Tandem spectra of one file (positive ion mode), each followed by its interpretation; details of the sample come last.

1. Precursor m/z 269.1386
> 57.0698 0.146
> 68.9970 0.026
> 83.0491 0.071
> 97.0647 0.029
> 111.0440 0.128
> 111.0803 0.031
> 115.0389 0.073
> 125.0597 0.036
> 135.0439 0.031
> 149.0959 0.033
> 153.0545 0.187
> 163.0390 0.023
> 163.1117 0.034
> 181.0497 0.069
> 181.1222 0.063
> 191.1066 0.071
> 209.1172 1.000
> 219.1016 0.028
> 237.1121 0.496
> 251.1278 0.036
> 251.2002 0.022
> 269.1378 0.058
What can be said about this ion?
The ion is C14H21O5+. Estimated probability 1.00. RT 873 s.
Assigned peaks: 57.0698 C4H9+; 83.0491 C5H7O+; 111.0440 C6H7O2+; 115.0389 C5H7O3+; 153.0545 C8H9O3+; 181.0497 C9H9O4+ loss of C5H12O; 181.1222 C11H17O2+ loss of C3H4O3; 191.1066 C12H15O2+ loss of C2H6O3; 209.1172 C12H17O3+ loss of C2H4O2; 237.1121 C13H17O4+ loss of CH4O; 269.1378 C14H21O5+ precursor

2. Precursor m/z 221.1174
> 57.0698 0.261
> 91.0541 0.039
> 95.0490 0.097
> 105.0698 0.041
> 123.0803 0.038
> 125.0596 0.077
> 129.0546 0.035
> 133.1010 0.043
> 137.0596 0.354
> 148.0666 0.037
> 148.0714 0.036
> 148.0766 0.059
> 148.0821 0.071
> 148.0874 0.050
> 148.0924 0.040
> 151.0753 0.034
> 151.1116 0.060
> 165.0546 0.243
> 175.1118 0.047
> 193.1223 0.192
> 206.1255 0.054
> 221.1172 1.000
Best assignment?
The ion is C13H17O3+. Estimated probability 1.00. RT 877 s.
Assigned peaks: 57.0698 C4H9+; 91.0541 C7H7+; 95.0490 C6H7O+; 105.0698 C8H9+; 123.0803 C8H11O+ loss of C5H6O2; 125.0596 C7H9O2+ loss of C6H8O; 129.0546 C6H9O3+ loss of C7H8; 133.1010 C10H13+ loss of C3H4O3; 137.0596 C8H9O2+ loss of C5H8O; 151.0753 C9H11O2+ loss of C4H6O; 151.1116 C10H15O+ loss of C3H2O2; 165.0546 C9H9O3+ loss of C4H8; 175.1118 C12H15O+ loss of CH2O2; 193.1223 C12H17O2+ loss of CO; 221.1172 C13H17O3+ precursor

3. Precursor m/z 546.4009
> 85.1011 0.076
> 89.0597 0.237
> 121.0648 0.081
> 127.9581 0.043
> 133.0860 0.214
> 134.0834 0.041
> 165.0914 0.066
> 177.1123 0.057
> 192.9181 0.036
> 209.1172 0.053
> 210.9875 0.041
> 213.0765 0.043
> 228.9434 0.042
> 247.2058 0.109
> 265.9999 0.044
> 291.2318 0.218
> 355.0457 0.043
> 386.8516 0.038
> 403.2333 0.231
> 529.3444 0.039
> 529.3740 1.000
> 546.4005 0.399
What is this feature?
Ion C29H56NO8+, likely [M+NH4]+ of C29H52O8; structure open. Class: Benzene and substituted derivatives. Estimated probability 0.96. RT 911 s.
Assigned peaks: 85.1011 C6H13+; 121.0648 C8H9O+; 165.0914 C10H13O2+; 209.1172 C12H17O3+; 213.0765 C10H13O5+; 247.2058 C17H27O+; 291.2318 C19H31O2+; 403.2333 C20H35O8+; 529.3740 C29H53O8+ loss of NH3; 546.4005 C29H56NO8+ precursor
Ranked candidates for C29H52O8 [M+NH4]+: CCCCCCC(C)(C)c1ccc(OCCOCCOCCOCCOCCOCCOCCO)cc1 0.31; CCCCCCCCCc1ccc(OCCOCCOCCOCCOCCOCCOCCO)cc1 0.15; CCC(C)CCC(CC)c1ccc(OCCOCCOCCOCCOCCOCCOCCO)cc1 0.05; CC(C)CCCCCCc1ccc(OCCOCCOCCOCCOCCOCCOCCO)cc1 0.04; something else 0.45

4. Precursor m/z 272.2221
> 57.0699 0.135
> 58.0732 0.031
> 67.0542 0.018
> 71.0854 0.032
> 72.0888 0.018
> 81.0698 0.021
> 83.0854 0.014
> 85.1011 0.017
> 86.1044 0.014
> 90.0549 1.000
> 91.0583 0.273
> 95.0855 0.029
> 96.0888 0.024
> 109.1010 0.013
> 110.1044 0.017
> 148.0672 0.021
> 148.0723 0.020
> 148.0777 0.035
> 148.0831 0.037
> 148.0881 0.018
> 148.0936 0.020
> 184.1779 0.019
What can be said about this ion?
The ion is C15H30NO3+. Class: Carboxylic acids and derivatives. Estimated probability 1.00. RT 891 s.
Assigned peaks: 57.0699 C4H9+; 90.0549 C3H8NO2+

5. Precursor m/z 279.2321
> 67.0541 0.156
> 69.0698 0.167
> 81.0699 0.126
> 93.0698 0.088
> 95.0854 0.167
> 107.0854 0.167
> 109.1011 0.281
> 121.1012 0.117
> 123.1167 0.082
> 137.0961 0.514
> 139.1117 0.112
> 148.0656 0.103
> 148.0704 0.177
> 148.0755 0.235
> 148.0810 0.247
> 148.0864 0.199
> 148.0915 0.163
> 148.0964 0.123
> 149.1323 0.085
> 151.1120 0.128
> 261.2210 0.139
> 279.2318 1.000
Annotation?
The ion is C18H31O2+. Estimated probability 1.00. RT 883 s.
Assigned peaks: 67.0541 C5H7+; 69.0698 C5H9+; 81.0699 C6H9+; 93.0698 C7H9+; 95.0854 C7H11+; 107.0854 C8H11+; 109.1011 C8H13+; 121.1012 C9H13+; 123.1167 C9H15+; 137.0961 C9H13O+; 139.1117 C9H15O+; 149.1323 C11H17+; 151.1120 C10H15O+; 261.2210 C18H29O+ loss of H2O; 279.2318 C18H31O2+ precursor

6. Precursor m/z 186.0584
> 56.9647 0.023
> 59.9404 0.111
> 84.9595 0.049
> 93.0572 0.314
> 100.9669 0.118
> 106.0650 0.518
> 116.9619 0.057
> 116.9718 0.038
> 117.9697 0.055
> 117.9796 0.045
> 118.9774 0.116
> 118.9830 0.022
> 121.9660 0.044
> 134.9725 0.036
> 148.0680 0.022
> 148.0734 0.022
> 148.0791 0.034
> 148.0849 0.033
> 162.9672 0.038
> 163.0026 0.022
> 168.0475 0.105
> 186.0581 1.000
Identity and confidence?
Ion C8H12NO2S+, likely [M+H]+ of C8H11NO2S; structure open. Estimated probability 0.91. RT 1154 s.
Assigned peaks: 93.0572 C6H7N+•; 106.0650 C7H8N+ loss of CH4O2S; 168.0475 C8H10NOS+ loss of H2O; 186.0581 C8H12NO2S+ precursor
Ranked candidates for C8H11NO2S [M+H]+: 3-(2-methylsulfonylethyl)pyridine, CS(=O)(=O)CCc1cccnc1 0.10; something else 0.90

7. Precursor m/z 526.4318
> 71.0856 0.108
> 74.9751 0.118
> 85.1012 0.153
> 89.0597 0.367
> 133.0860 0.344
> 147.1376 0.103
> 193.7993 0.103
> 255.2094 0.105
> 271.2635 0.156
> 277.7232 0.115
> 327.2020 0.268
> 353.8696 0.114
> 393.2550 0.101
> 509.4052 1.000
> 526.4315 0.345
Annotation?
Ion C27H60NO8+, likely [M+NH4]+ of C27H56O8; structure open. Estimated probability 0.94. RT 934 s.
Assigned peaks: 71.0856 C5H11+; 85.1012 C6H13+; 147.1376 C8H19O2+; 271.2635 C17H35O2+; 327.2020 C14H31O8+; 509.4052 C27H57O8+ loss of NH3; 526.4315 C27H60NO8+ precursor
Ranked candidates for C27H56O8 [M+NH4]+: CCCCCCCCCCCCCOCCOCCOCCOCCOCCOCCOCCO 0.32; CC(C)CCCCCCCCCCOCCOCCOCCOCCOCCOCCOCCO 0.08; something else 0.60

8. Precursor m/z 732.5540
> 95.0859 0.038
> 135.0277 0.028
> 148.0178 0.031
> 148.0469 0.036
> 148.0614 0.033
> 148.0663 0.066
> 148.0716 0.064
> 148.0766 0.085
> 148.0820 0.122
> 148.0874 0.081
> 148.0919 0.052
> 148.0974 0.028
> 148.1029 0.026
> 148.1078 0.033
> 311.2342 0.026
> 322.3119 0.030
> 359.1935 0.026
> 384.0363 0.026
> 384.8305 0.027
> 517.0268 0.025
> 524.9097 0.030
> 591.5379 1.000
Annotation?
Level 3: PE 35:1 | C40H78NO8P | [M+H]+. RT 883 s.

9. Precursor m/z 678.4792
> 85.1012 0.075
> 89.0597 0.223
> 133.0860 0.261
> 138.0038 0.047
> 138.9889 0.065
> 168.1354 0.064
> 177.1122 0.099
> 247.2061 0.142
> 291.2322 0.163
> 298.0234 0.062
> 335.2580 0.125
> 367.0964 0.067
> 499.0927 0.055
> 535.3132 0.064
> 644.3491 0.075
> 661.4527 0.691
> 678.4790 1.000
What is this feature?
Ion C35H68NO11+, likely [M+NH4]+ of C35H64O11; structure open. Estimated probability 0.97. RT 911 s.
Assigned peaks: 85.1012 C6H13+; 89.0597 C4H9O2+; 133.0860 C6H13O3+; 177.1122 C8H17O4+; 247.2061 C17H27O+; 291.2322 C19H31O2+; 335.2580 C21H35O3+; 661.4527 C35H65O11+ loss of NH3; 678.4790 C35H68NO11+ precursor
Ranked candidates for C35H64O11 [M+NH4]+: CCCCCCCCCc1ccc(OCCOCCOCCOCCOCCOCCOCCOCCOCCOCCO)cc1 0.49; CCCCCCCCCc1ccccc1OCCOCCOCCOCCOCCOCCOCCOCCOCCOCCO 0.09; CCC(C)CCC(CC)c1ccc(OCCOCCOCCOCCOCCOCCOCCOCCOCCOCCO)cc1 0.04; CC(C)C(C)CC(C)(C)c1ccc(OCCOCCOCCOCCOCCOCCOCCOCCOCCOCCO)cc1 0.04; something else 0.34

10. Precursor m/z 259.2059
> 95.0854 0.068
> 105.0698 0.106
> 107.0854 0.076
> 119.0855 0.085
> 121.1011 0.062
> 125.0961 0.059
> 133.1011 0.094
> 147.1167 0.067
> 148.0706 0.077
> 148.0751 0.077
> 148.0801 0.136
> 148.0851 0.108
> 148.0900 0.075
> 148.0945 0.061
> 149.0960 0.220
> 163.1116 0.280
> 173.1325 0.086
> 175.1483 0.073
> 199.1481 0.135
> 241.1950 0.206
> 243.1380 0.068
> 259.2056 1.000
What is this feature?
The ion is C18H27O+. Estimated probability 1.00. RT 908 s.
Assigned peaks: 95.0854 C7H11+; 105.0698 C8H9+; 107.0854 C8H11+; 119.0855 C9H11+; 121.1011 C9H13+; 125.0961 C8H13O+; 133.1011 C10H13+; 147.1167 C11H15+; 149.0960 C10H13O+; 163.1116 C11H15O+ loss of C7H12; 173.1325 C13H17+ loss of C5H10O; 175.1483 C13H19+ loss of C5H8O; 199.1481 C15H19+ loss of C3H8O; 241.1950 C18H25+ loss of H2O; 259.2056 C18H27O+ precursor

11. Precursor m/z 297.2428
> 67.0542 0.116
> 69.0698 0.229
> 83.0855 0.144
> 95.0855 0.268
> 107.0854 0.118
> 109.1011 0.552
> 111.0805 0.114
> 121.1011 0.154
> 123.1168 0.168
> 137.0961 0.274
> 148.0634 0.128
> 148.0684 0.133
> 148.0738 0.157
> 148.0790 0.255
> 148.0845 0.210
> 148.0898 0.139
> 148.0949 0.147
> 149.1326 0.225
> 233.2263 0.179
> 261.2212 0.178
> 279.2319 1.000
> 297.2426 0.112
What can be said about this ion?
The ion is C18H33O3+. Estimated probability 1.00. RT 882 s.
Assigned peaks: 67.0542 C5H7+; 69.0698 C5H9+; 83.0855 C6H11+; 95.0855 C7H11+; 107.0854 C8H11+; 109.1011 C8H13+; 111.0805 C7H11O+; 121.1011 C9H13+; 123.1168 C9H15+; 137.0961 C9H13O+; 149.1326 C11H17+; 233.2263 C17H29+ loss of CH2O2 + H2O; 261.2212 C18H29O+ loss of 2 H2O; 279.2319 C18H31O2+ loss of H2O; 297.2426 C18H33O3+ precursor

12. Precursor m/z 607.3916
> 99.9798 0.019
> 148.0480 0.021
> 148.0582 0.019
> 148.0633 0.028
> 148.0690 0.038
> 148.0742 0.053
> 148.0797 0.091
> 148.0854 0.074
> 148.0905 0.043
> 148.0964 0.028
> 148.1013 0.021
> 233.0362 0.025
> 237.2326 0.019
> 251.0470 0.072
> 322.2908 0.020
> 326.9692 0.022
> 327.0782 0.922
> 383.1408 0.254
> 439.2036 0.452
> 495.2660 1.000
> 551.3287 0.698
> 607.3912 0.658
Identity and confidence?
Ion C38H56O4P+, likely [M+H]+ of C38H55O4P; structure open. Estimated probability 0.94. RT 990 s.
Assigned peaks: 251.0470 C12H12O4P+; 327.0782 C18H16O4P+; 383.1408 C22H24O4P+; 439.2036 C26H32O4P+; 495.2660 C30H40O4P+; 551.3287 C34H48O4P+ loss of C4H8; 607.3912 C38H56O4P+ precursor
Ranked candidates for C38H55O4P [M+H]+: CC(C)(C)c1ccc(OP(=O)(Oc2ccc(C(C)(C)C)cc2C(C)(C)C)Oc2ccc(C(C)(C)C)cc2C(C)(C)C)cc1 (in silico) 0.15; (2-tert-butylphenyl) bis(2,4-ditert-butylphenyl) phosphate, CC(C)(C)c1ccc(OP(=O)(Oc2ccccc2C(C)(C)C)Oc2ccc(C(C)(C)C)cc2C(C)(C)C)c(C(C)(C)C)c1 0.14; something else 0.71

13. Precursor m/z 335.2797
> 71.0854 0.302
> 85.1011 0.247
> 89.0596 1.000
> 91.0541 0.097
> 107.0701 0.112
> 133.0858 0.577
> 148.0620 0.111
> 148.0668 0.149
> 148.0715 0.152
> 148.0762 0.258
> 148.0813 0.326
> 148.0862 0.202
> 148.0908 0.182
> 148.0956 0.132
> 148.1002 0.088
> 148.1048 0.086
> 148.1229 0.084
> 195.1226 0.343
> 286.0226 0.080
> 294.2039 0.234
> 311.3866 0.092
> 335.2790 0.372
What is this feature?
The ion is C18H39O5+. Possibly formed in the source. Estimated probability 0.99. RT 897 s.
Assigned peaks: 71.0854 C5H11+; 85.1011 C6H13+; 91.0541 C7H7+; 107.0701 C4H11O3+; 195.1226 C8H19O5+; 335.2790 C18H39O5+ precursor

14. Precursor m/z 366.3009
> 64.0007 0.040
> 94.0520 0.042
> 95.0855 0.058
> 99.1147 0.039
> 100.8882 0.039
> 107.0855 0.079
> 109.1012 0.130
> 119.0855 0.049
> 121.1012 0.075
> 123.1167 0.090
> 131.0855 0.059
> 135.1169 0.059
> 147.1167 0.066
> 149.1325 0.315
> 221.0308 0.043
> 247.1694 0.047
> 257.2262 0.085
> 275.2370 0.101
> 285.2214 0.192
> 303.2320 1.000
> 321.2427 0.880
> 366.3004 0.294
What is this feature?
The ion is C22H40NO3+. Estimated probability 1.00. RT 882 s.
Assigned peaks: 95.0855 C7H11+; 107.0855 C8H11+; 109.1012 C8H13+; 119.0855 C9H11+; 121.1012 C9H13+; 123.1167 C9H15+; 131.0855 C10H11+; 135.1169 C10H15+; 147.1167 C11H15+; 149.1325 C11H17+; 257.2262 C19H29+; 275.2370 C19H31O+ loss of C3H9NO2; 285.2214 C20H29O+ loss of C2H11NO2; 303.2320 C20H31O2+ loss of C2H9NO; 321.2427 C20H33O3+ loss of C2H7N; 366.3004 C22H40NO3+ precursor

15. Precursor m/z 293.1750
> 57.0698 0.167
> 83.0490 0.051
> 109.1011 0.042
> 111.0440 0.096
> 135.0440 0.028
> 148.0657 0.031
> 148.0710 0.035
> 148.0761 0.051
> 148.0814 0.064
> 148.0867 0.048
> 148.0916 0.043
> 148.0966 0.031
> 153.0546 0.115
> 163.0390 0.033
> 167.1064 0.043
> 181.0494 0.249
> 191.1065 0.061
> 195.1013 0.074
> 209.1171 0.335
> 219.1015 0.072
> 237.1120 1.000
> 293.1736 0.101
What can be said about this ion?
The ion is C17H25O4+. Estimated probability 0.99. RT 868 s.
Assigned peaks: 57.0698 C4H9+; 83.0490 C5H7O+; 109.1011 C8H13+; 111.0440 C6H7O2+; 153.0546 C8H9O3+; 167.1064 C10H15O2+; 181.0494 C9H9O4+; 191.1065 C12H15O2+; 195.1013 C11H15O3+ loss of C6H10O; 209.1171 C12H17O3+ loss of C5H8O; 219.1015 C13H15O3+ loss of C4H10O; 237.1120 C13H17O4+ loss of C4H8; 293.1736 C17H25O4+ precursor

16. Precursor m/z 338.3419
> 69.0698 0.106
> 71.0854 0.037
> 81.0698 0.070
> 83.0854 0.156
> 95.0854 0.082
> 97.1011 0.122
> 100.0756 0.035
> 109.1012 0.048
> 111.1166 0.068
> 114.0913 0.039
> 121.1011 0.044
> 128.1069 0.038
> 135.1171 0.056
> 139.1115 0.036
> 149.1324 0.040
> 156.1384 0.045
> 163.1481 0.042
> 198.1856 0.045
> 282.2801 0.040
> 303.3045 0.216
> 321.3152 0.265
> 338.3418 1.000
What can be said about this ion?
Ion C22H44NO+, likely [M+H]+ of C22H43NO; structure open. Estimated probability 0.97. RT 1001 s.
Assigned peaks: 69.0698 C5H9+; 71.0854 C5H11+; 81.0698 C6H9+; 83.0854 C6H11+; 95.0854 C7H11+; 97.1011 C7H13+; 100.0756 C5H10NO+; 109.1012 C8H13+; 111.1166 C8H15+; 114.0913 C6H12NO+; 121.1011 C9H13+; 128.1069 C7H14NO+; 135.1171 C10H15+; 139.1115 C9H15O+; 149.1324 C11H17+; 156.1384 C9H18NO+; 163.1481 C12H19+; 198.1856 C12H24NO+; 303.3045 C22H39+ loss of H2O + NH3; 321.3152 C22H41O+ loss of NH3; 338.3418 C22H44NO+ precursor

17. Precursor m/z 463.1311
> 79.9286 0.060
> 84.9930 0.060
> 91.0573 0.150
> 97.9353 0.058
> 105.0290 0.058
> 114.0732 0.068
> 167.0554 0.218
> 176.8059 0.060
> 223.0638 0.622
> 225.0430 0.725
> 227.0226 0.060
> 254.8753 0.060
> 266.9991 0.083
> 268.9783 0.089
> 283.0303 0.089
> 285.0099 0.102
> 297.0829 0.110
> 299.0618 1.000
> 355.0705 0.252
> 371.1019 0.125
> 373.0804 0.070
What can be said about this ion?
The ion is C23H22F3N2O3S+. Estimated probability 0.92. RT 919 s.
Assigned peaks: 84.9930 C3HO3+; 91.0573 C4H11S+; 105.0290 C2H5N2O3+; 299.0618 C16H9F2N2O2+; 355.0705 C19H13F2N2OS+; 373.0804 C19H15F2N2O2S+ loss of C4H7FO

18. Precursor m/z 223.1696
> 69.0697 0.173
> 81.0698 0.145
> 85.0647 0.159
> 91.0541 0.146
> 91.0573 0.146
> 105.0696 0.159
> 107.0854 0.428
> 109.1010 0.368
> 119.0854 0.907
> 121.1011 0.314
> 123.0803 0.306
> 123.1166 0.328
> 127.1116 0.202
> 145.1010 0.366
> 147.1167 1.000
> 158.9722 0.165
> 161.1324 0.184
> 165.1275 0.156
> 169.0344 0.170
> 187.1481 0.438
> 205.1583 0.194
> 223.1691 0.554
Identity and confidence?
Ion C14H23O2+, likely [M+H]+ of C14H22O2; structure open. Estimated probability 0.79. RT 867 s.
Assigned peaks: 69.0697 C5H9+; 81.0698 C6H9+; 85.0647 C5H9O+; 91.0541 C7H7+; 105.0696 C8H9+; 107.0854 C8H11+; 109.1010 C8H13+; 119.0854 C9H11+; 121.1011 C9H13+; 123.0803 C8H11O+; 123.1166 C9H15+; 127.1116 C8H15O+ loss of C6H8O; 145.1010 C11H13+ loss of C3H10O2; 147.1167 C11H15+ loss of C3H8O2; 161.1324 C12H17+ loss of C2H6O2; 165.1275 C11H17O+ loss of C3H6O; 187.1481 C14H19+ loss of 2 H2O; 205.1583 C14H21O+ loss of H2O; 223.1691 C14H23O2+ precursor

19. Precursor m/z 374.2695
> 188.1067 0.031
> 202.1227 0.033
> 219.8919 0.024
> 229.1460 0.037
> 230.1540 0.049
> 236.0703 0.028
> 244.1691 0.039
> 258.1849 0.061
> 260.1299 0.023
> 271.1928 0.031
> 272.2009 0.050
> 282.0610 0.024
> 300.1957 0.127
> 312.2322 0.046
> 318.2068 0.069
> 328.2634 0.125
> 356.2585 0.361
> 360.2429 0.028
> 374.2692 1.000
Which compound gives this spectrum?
Ion C23H36NO3+, likely [M+H]+ of C23H35NO3; structure open. Estimated probability 0.85. RT 927 s.
Assigned peaks: 188.1067 C12H14NO+; 202.1227 C13H16NO+; 229.1460 C15H19NO+•; 230.1540 C15H20NO+; 244.1691 C16H22NO+; 258.1849 C17H24NO+; 272.2009 C18H26NO+; 300.1957 C19H26NO2+ loss of C4H10O; 312.2322 C21H30NO+ loss of C2H6O2; 318.2068 C19H28NO3+ loss of C4H8; 328.2634 C22H34NO+ loss of CH2O2; 356.2585 C23H34NO2+ loss of H2O; 374.2692 C23H36NO3+ precursor

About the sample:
Organism: Escherichia coli
Instrument: Orbitrap Fusion Lumos
Preparation in this study: Culture extracted with methanol-water (4:1); reverse phase C18 LC-MS/MS, positive electrospray, Orbitrap Fusion Lumos.
Study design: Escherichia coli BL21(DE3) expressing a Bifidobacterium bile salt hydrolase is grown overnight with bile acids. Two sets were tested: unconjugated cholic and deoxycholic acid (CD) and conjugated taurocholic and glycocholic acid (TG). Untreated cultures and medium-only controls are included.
Extract: methanol-water (4:1)
Genotype: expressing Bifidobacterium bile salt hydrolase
Treatment: taurocholic acid and glycocholic acid
Bile acid set: conjugated (TG)
Strain: BL21(DE3)
Method: C18 reverse phase, positive ESI, Orbitrap Fusion Lumos
Material: bacterial culture
Project: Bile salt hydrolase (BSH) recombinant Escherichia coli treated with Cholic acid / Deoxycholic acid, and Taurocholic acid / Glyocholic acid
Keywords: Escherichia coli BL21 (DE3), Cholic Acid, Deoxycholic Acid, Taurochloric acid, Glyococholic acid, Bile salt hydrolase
